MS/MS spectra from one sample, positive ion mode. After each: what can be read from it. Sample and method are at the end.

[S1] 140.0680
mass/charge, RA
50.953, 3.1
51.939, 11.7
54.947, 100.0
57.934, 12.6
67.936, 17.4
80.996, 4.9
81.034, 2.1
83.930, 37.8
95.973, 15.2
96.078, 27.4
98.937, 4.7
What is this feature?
No confident match or formula.

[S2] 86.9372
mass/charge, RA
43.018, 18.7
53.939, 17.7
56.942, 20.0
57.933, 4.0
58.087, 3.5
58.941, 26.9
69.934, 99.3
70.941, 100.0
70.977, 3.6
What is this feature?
Unassigned.

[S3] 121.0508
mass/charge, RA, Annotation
40.018, 2.0, C2H2N+ loss of C3H3N3
52.018, 2.9, C3H2N+ loss of C2H3N3
53.938, 1.9, 
60.986, 4.5, 
65.038, 1.6, 
67.029, 19.2, C3H3N2+ loss of C2H2N2
79.942, 4.9, 
94.040, 63.1, C4H4N3+ loss of HCN
121.051, 100.0, C5H5N4+ (precursor)
Best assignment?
Putatively Purine (C5H4N4, [M+H]+): c1ncc2nc[nH]c2n1. Compound class: Imidazopyrimidines. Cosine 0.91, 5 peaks.

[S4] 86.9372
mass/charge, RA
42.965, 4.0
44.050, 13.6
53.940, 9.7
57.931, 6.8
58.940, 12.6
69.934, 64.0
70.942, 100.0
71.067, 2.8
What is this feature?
No annotation.

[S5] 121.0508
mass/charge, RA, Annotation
52.018, 3.9, C3H2N+ loss of C2H3N3
60.987, 9.4, 
67.029, 24.0, C3H3N2+ loss of C2H2N2
79.943, 4.8, 
94.040, 58.1, C4H4N3+ loss of HCN
121.051, 100.0, C5H5N4+ (precursor)
Which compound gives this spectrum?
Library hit: Purine; C5H4N4; [M+H]+; n1cncc2nc[nH]c12. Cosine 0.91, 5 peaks.

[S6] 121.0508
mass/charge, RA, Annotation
40.018, 1.2, C2H2N+ loss of C3H3N3
43.029, 4.1, 
52.018, 4.0, C3H2N+ loss of C2H3N3
60.987, 2.1, 
67.029, 11.4, C3H3N2+ loss of C2H2N2
79.942, 5.7, 
94.040, 51.2, C4H4N3+ loss of HCN
121.051, 100.0, C5H5N4+ (precursor)
Which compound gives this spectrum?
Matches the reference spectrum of Purine. Formula C5H4N4, ion [M+H]+, structure c1ncc2nc[nH]c2n1. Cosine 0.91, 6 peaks.

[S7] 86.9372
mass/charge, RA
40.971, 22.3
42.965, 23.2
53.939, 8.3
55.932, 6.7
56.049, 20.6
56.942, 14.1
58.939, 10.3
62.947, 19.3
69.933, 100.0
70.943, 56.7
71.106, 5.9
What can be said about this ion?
No annotation.

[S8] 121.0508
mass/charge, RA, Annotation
52.018, 2.9, C3H2N+ loss of C2H3N3
53.939, 1.3, 
60.986, 3.1, 
67.029, 17.3, C3H3N2+ loss of C2H2N2
79.940, 3.1, 
94.040, 65.2, C4H4N3+ loss of HCN
121.051, 100.0, C5H5N4+ (precursor)
Best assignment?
Neutral formula C5H4N4 ([M+H]+); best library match Purine, SMILES c1ncc2nc[nH]c2n1. Regioisomers cannot be ruled out by MS2. Compound class: Imidazopyrimidines. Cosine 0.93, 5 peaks.

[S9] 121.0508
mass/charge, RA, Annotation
40.019, 1.4, 
43.029, 1.4, 
52.019, 2.4, C3H2N+ loss of C2H3N3
53.939, 1.4, 
60.987, 4.7, 
67.029, 17.2, C3H3N2+ loss of C2H2N2
79.942, 4.5, 
94.040, 58.5, C4H4N3+ loss of HCN
121.051, 100.0, C5H5N4+ (precursor)
Identity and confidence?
Neutral formula C5H4N4 ([M+H]+); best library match Purine, SMILES c1ncc2nc[nH]c2n1. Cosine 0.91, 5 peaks.

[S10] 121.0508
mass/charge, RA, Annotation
40.019, 2.2, C2H2N+ loss of C3H3N3
53.940, 3.2, 
60.987, 4.6, 
67.029, 25.3, C3H3N2+ loss of C2H2N2
79.942, 6.9, 
94.040, 65.4, C4H4N3+ loss of HCN
121.051, 100.0, C5H5N4+ (precursor)
What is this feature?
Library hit: Purine; C5H4N4; [M+H]+; c1ncc2nc[nH]c2n1. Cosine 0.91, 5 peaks.

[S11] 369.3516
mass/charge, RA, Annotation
55.053, 30.6, C4H7+
69.070, 15.6, C5H9+
83.086, 33.2, C6H11+
93.070, 19.8, C7H9+
95.086, 41.2, C7H11+
97.100, 41.1, 
107.086, 31.8, C8H11+
109.100, 53.3, 
117.070, 14.0, C9H9+
119.086, 17.1, C9H11+
121.102, 31.7, 
123.117, 61.6, C9H15+
135.115, 28.7, 
136.121, 41.8, 
137.132, 24.0, C10H17+
147.119, 18.7, 
148.120, 22.2, 
149.132, 45.5, C11H17+
175.147, 31.3, C13H19+
179.180, 32.4, C13H23+
201.167, 23.7, 
203.178, 22.9, C15H23+
215.178, 52.2, C16H23+
225.073, 13.9, 
229.191, 13.0, 
257.228, 13.4, 
308.222, 16.4, 
369.351, 100.0, C27H45+ (precursor)
Annotation?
Composition C27H45+; not identified further. (p = 1.00).
Possible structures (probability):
  Cholesterol, CC(C)CCCC(C)C1CCC2C3CC=C4CC(O)CCC4(C)C3CCC12C as [M+H-H2O]+, p=0.28
  5alpha-cholest-7-en-3beta-ol, CC(C)CCCC(C)C1CCC2C3=CCC4CC(O)CCC4(C)C3CCC21C as [M+H-H2O]+, p=0.10
  9,10-seco-5,7,10(19)-cholestatriene, C=C1CCCCC1=CC=C1CCCC2(C)C1CCC2C(C)CCCC(C)C as [M+H]+, p=0.04
  CC(C)CCCC(C)C1CCC2C3C(O)CC4=CCCCC4(C)C3CCC12C as [M+H-H2O]+, p=0.03
  something else, p=0.55

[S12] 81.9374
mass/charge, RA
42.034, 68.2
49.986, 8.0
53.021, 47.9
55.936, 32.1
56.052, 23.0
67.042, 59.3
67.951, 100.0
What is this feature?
Unknown.

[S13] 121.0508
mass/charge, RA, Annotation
40.018, 3.3, C2H2N+ loss of C3H3N3
43.029, 6.3, 
52.018, 6.3, C3H2N+ loss of C2H3N3
60.987, 7.0, 
64.976, 1.7, 
67.029, 30.8, C3H3N2+ loss of C2H2N2
79.942, 4.4, 
94.040, 76.9, C4H4N3+ loss of HCN
121.051, 100.0, C5H5N4+ (precursor)
Best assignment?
C5H4N4, seen as [M+H]+. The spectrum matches Purine, c1ncc2nc[nH]c2n1 (MSI level 2). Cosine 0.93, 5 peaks.

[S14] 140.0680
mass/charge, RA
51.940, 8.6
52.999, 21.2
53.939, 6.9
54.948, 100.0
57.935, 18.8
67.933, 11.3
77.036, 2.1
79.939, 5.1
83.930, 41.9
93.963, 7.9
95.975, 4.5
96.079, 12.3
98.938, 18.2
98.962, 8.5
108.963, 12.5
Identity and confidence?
No annotation.

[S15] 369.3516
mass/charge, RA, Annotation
57.069, 26.0, C4H9+
59.060, 26.6, 
81.069, 34.7, 
83.086, 16.8, C6H11+
95.086, 71.4, C7H11+
105.071, 24.7, C8H9+
116.963, 15.3, 
121.101, 33.4, C9H13+
123.117, 35.1, C9H15+
135.116, 60.2, C10H15+
139.147, 28.1, 
147.117, 100.0, C11H15+
149.130, 17.9, 
150.139, 24.7, 
151.151, 21.0, 
161.132, 70.9, C12H17+
175.144, 34.9, 
187.148, 13.5, C14H19+
201.165, 21.9, 
203.179, 37.8, C15H23+
215.176, 17.8, 
243.215, 23.0, 
247.240, 15.0, 
273.256, 18.1, 
285.253, 31.6, 
287.262, 12.7, 
314.853, 13.9, 
369.350, 66.7, C27H45+ (precursor)
Annotation?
Composition C27H45+; not identified further. Likely class: Steroids and steroid derivatives. (p = 1.00).

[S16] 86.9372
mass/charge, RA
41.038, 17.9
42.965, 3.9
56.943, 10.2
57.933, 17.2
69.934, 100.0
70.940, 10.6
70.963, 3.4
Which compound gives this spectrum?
Unassigned.

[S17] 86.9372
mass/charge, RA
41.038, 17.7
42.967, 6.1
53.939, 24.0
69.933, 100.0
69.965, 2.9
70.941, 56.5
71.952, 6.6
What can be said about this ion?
No confident match or formula.

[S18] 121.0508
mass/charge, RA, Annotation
40.018, 1.3, C2H2N+ loss of C3H3N3
43.030, 5.1, 
52.018, 7.1, C3H2N+ loss of C2H3N3
60.987, 7.9, 
67.029, 26.8, C3H3N2+ loss of C2H2N2
77.013, 2.2, C4HN2+ loss of CH4N2
79.942, 9.5, 
94.040, 60.7, C4H4N3+ loss of HCN
121.051, 100.0, C5H5N4+ (precursor)
Best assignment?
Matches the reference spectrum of Purine. Formula C5H4N4, ion [M+H]+, structure c1ncc2nc[nH]c2n1. Isomers are not excluded. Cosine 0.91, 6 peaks.

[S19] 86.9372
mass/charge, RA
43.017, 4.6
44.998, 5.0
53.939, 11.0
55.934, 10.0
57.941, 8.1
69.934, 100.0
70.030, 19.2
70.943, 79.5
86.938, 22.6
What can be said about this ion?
Unknown.

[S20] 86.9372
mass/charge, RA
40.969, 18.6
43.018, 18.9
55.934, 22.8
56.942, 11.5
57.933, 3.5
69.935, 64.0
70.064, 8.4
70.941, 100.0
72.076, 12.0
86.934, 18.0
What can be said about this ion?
Unknown.

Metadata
Sample origin: Homo sapiens
Instrument: 6545 Q-TOF LC/MS
Run details: dose: 05 uL injection
Data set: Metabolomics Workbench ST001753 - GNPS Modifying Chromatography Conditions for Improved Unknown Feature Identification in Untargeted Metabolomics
